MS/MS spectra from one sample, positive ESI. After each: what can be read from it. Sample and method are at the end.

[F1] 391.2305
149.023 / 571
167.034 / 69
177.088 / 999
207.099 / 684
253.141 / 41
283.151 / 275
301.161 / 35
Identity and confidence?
Level 2: Hexa(methoxymethyl)melamine | C15H30N6O6 | [M+H]+ | COCN(COC)c1nc(N(COC)COC)nc(N(COC)COC)n1 Isomers are not excluded. Class: Organonitrogen compounds. It comes off at 8.4 min.
Peaks:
  253.141 = C9H21N2O6+

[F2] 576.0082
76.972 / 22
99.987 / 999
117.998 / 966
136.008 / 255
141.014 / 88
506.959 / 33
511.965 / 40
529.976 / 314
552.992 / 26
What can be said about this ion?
Unassigned. It comes off at 8.6 min.

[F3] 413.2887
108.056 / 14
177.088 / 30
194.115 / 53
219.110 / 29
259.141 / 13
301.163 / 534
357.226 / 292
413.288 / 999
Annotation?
No annotation. It comes off at 8.9 min.

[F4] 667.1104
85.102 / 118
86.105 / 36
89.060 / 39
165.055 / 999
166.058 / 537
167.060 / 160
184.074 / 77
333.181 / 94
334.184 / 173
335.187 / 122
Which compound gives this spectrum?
Not annotated. It comes off at 9.8 min.

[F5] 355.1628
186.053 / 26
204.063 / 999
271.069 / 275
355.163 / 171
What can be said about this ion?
[M+Na]+ of C18H24N2O4: Isoxaben, CCC(C)(CC)c1cc(NC(=O)c2c(OC)cccc2OC)on1. Likely class: Benzene and substituted derivatives. Confidence 0.93. It comes off at 9.8 min.
Peaks:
  355.163 = C18H24N2NaO4+ precursor
  271.069 = C12H12N2NaO4+ loss of C6H12
  204.063 = C9H11NNaO3+
Ranked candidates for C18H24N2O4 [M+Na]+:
  Isoxaben, CCC(C)(CC)c1cc(NC(=O)c2c(OC)cccc2OC)on1 (0.93)
  not listed (0.07)
